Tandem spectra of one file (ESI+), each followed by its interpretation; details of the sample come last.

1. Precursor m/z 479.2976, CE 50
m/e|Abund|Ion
251.1499|22|C12H19N4O2+
229.1544|11|C11H21N2O3+
223.1554|38|C11H19N4O+
206.1291|4|
178.1337|33|C10H16N3+
138.0662|4|
110.0712|100|C5H8N3+
95.0602|13|C5H7N2+
86.0964|5|C5H12N+
83.0605|4|C4H7N2+
70.0650|33|C4H8N+
Composition C23H39N6O5+; not identified further. (p = 1.00). Eluted at 319 s.

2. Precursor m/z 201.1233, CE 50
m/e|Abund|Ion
173.1281|19|C8H17N2O2+ (CO lost)
155.1617|8|
128.1072|20|C7H14NO+ (C2H3NO2 lost)
86.0964|100|C5H12N+
74.0601|21|C3H8NO+
72.0807|37|C4H10N+
70.0652|6|C4H8N+
69.0697|5|C5H9+
60.0443|50|C2H6NO+
58.0653|6|C3H8N+
57.9758|5|
56.0497|6|C3H6N+
55.0542|7|C4H7+
Composition C9H17N2O3+; not identified further. (p = 1.00). Eluted at 319 s.

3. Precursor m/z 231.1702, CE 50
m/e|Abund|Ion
187.1439|8|C9H19N2O2+ (C2H4O lost)
143.8707|4|
132.1023|11|C6H14NO2+ (C5H9NO lost)
87.0998|4|
86.0962|40|C5H12N+
85.9027|4|
78.0301|3|
74.0599|100|C3H8NO+
73.0842|4|
72.0808|10|C4H10N+
58.0650|4|C3H8N+
57.0335|4|C3H5O+
56.0494|31|C3H6N+
Composition C11H23N2O3+; not identified further. Likely class: Carboxylic acids and derivatives. May be an in-source fragment. (p = 1.00). Eluted at 319 s.

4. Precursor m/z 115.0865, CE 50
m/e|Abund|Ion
115.0864|26|C5H11N2O+ (precursor)
97.0760|8|C5H9N2+ (H2O lost)
70.0650|100|C4H8N+ (CH3NO lost)
69.0698|4|
Composition C5H11N2O+; not identified further. May be an in-source fragment. (p = 1.00). Eluted at 320 s.

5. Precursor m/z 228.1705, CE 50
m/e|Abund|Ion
228.1705|23|C11H22N3O2+ (precursor)
211.1440|100|C11H19N2O2+ (NH3 lost)
183.1491|27|C10H19N2O+ (CH3NO lost)
166.1222|4|C10H16NO+ (CH6N2O lost)
156.0890|5|
138.1276|17|C9H16N+ (C2H6N2O2 lost)
129.1024|5|C6H13N2O+ (C5H9NO lost)
127.0865|54|C6H11N2O+
113.0343|8|C4H5N2O2+
112.0754|19|C6H10NO+
99.0916|35|C5H11N2+
85.0395|19|C3H5N2O+
84.0806|49|C5H10N+
82.0649|13|C5H8N+
72.0806|47|C4H10N+
70.0651|3|
69.0698|3|
67.0542|4|C5H7+
55.0540|6|C4H7+
Composition C11H22N3O2+; not identified further. (p = 0.97). Eluted at 320 s.

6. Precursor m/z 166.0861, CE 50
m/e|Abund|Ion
120.0806|100|C8H10N+ (CH2O2 lost)
103.0541|14|C8H7+ (CH5NO2 lost)
93.0696|3|C7H9+ (C2H3NO2 lost)
Phenylalanine, C9H11NO2, [M+H]+, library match (level 2). SMILES NC(Cc1ccccc1)C(=O)O. Eluted at 320 s.

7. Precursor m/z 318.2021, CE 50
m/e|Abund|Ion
187.1085|4|C8H15N2O3+
173.1282|38|C8H17N2O2+
159.1126|96|C7H15N2O2+
132.1021|3|
128.1068|5|C7H14NO+
114.0911|18|C6H12NO+
96.0808|3|
87.0551|18|C3H7N2O+
86.0963|46|C5H12N+
74.0601|3|
72.0807|100|C4H10N+
60.0443|46|C2H6NO+
55.0542|7|C4H7+
C14H28N3O5+; most likely C14H27N3O5 as [M+H]+. No structure assigned. (p = 1.00). Eluted at 320 s.
Candidates for C14H27N3O5 [M+H]+, with the chance of each: Ser-Val-Leu, CC(C)CC(NC(=O)C(NC(=O)C(N)CO)C(C)C)C(=O)O (0.12); Ser-Leu-Val, CC(C)CC(NC(=O)C(N)CO)C(=O)NC(C(=O)O)C(C)C (0.06); Ser-Val-Ile, CCC(C)C(NC(=O)C(NC(=O)C(N)CO)C(C)C)C(=O)O (0.04); not listed (0.78)

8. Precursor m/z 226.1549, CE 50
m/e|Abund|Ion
226.1550|21|C11H20N3O2+ (precursor)
209.1283|100|C11H17N2O2+ (NH3 lost)
181.1333|10|C10H17N2O+ (CH3NO lost)
154.0736|16|C7H10N2O2+•
153.0660|4|C7H9N2O2+ (C4H11N lost)
125.0708|58|C6H9N2O+
112.0756|4|
98.0602|4|
84.0807|28|C5H10N+
70.0650|47|C4H8N+
C11H20N3O2+; most likely C11H19N3O2 as [M+H]+. No structure assigned. Likely class: Carboxylic acids and derivatives. (p = 0.83). Eluted at 320 s.
Candidates for C11H19N3O2 [M+H]+, with the chance of each: NCCCCC1NC(=O)C2CCCN2C1=O (0.30); not listed (0.70)

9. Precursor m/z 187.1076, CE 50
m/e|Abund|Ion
159.1125|16|C7H15N2O2+ (CO lost)
114.0911|12|C6H12NO+ (C2H3NO2 lost)
87.0553|11|C3H7N2O+
86.0965|6|C5H12N+
72.0807|100|C4H10N+
70.0650|20|C4H8N+
60.0443|54|C2H6NO+
56.0494|4|C3H6N+
55.0541|13|C4H7+
Composition C8H15N2O3+; not identified further. May be an in-source fragment. (p = 1.00). Eluted at 320 s.

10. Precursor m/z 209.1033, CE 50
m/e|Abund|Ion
209.1034|28|C9H13N4O2+ (precursor)
192.0775|6|C9H10N3O2+ (NH3 lost)
181.1319|13|
181.1110|15|
166.0615|8|C7H8N3O2+ (C2H5N lost)
164.0821|3|
154.0736|34|C7H10N2O2+•
153.0662|4|
136.0867|28|C7H10N3+ (C2H3NO2 lost)
125.0708|88|C6H9N2O+ (C3H4N2O lost)
112.0752|9|
110.0711|82|C5H8N3+ (C4H5NO2 lost)
98.0602|7|C5H8NO+
97.0761|3|
95.0604|4|C5H7N2+
84.0806|37|C5H10N+
84.0445|6|C4H6NO+
83.0604|5|C4H7N2+
82.0523|22|
81.0447|5|C4H5N2+
70.0650|100|C4H8N+
67.0540|3|
Composition C9H13N4O2+; not identified further. (p = 0.99). Eluted at 320 s.

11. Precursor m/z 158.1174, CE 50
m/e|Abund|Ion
158.1176|26|C8H16NO2+ (precursor)
143.0720|5|
112.1119|93|C7H14N+ (CH2O2 lost)
102.0550|9|
86.0964|16|
76.9736|4|
71.0855|6|
70.0651|27|C4H8N+ (C4H8O2 lost)
69.0697|38|C5H9+ (C3H7NO2 lost)
56.0494|100|C3H6N+
55.0541|6|C4H7+
44.0493|35|C2H6N+
43.0542|14|C3H7+
42.0337|8|C2H4N+
41.0385|15|C3H5+
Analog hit: Azepane-2-carboxylic acid | O=C(O)C1CCCCCN1 | [M+H]+ | delta +14.0157 | +CH2. Formula C8H15NO2, [M+H]+. Suggests one more CH2 (methylated form or homolog). The link is tentative. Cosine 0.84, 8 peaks. Eluted at 320 s.

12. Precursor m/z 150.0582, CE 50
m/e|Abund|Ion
133.0312|24|C5H9O2S+ (NH3 lost)
104.0525|32|C4H10NS+ (CH2O2 lost)
102.0548|12|C4H8NO2+ (CH4S lost)
87.0263|12|C4H7S+ (CH5NO2 lost)
74.0602|5|C3H8NO+ (C2H4OS lost)
74.0236|6|C2H4NO2+ (C3H8S lost)
69.0103|5|
61.0105|81|C2H5S+ (C3H7NO2 lost)
56.0494|100|C3H6N+ (C2H6O2S lost)
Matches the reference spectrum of Methionine. Formula C5H11NO2S, ion [M+H]+, structure CSCCC(N)C(=O)O. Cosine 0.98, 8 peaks. Eluted at 320 s.

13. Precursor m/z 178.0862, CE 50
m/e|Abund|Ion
178.0861|100|C10H12NO2+ (precursor)
168.0653|2|
134.0966|3|C9H12N+ (CO2 lost)
132.0440|5|C8H6NO+ (C2H6O lost)
77.0382|1|C6H5+
40.9224|1|
C10H12NO2+; most likely C10H11NO2 as [M+H]+. No structure assigned. (p = 0.90). Eluted at 320 s.
Candidates for C10H11NO2 [M+H]+, with the chance of each: 3-ethoxy-2,3-dihydroisoindol-1-one, CCOC1NC(=O)c2ccccc21 (0.07); ethyl 1,6-dihydrocyclopenta[b]pyrrole-2-carboxylate, CCOC(=O)c1cc2c([nH]1)CC=C2 (0.03); not listed (0.90)

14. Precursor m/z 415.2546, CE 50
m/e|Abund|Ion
314.2063|3|
217.1540|3|
199.1076|10|C9H15N2O3+
197.1285|9|C10H17N2O2+
171.1127|15|C8H15N2O2+
169.1336|17|C9H17N2O+
74.0599|12|C3H8NO+
72.0807|37|C4H10N+
70.0650|100|C4H8N+
55.0541|4|
C19H35N4O6+; most likely C19H34N4O6 as [M+H]+. No structure assigned. (p = 1.00). Eluted at 321 s.
Candidates for C19H34N4O6 [M+H]+, with the chance of each: CC(C)C(NC(=O)C(NC(=O)C1CCCN1C(=O)C(N)C(C)O)C(C)C)C(=O)O (in silico) (0.21); not listed (0.79)

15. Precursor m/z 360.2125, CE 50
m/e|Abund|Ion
201.1229|6|C9H17N2O3+
199.1801|9|
86.0963|100|C5H12N+
72.0807|5|C4H10N+
70.0650|4|C4H8N+
69.0698|5|C5H9+
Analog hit: Leu-Glu | CC(C)CC(N)C(=O)NC(CCC(=O)O)C(=O)O | [M+H]+ | delta +99.0684 | +C5H9NO. So [M+H]+ of C16H29N3O6. The scaffold is a hypothesis. Eluted at 321 s.

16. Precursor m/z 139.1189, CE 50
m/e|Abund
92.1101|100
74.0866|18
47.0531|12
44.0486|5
Unassigned. Eluted at 321 s.

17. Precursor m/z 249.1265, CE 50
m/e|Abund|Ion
150.0583|8|C5H12NO2S+ (C5H9NO lost)
133.0322|4|C5H9O2S+
104.0528|7|C4H10NS+
72.0807|100|C4H10N+ valine immonium
70.0650|6|C4H8N+
61.0106|4|
56.0493|6|C3H6N+
55.0542|15|C4H7+
[M+H]+ of C10H20N2O3S; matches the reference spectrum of CSCCC(NC(=O)C(N)C(C)C)C(=O)O. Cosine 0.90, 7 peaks. Eluted at 321 s.

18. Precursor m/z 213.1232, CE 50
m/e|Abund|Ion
213.1230|9|C10H17N2O3+ (precursor)
121.0757|3|
116.0705|11|C5H10NO2+ (C5H7NO lost)
70.0650|100|C4H8N+
Composition C10H17N2O3+; not identified further. May be an in-source fragment. (p = 1.00). Eluted at 321 s.

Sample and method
Organism: Escherichia coli
MS platform: Thermo Orbitrap Exploris 240
Dose: 4x MIC
Time: 0 h
Strain: clinical isolate
Material: culture supernatant
Data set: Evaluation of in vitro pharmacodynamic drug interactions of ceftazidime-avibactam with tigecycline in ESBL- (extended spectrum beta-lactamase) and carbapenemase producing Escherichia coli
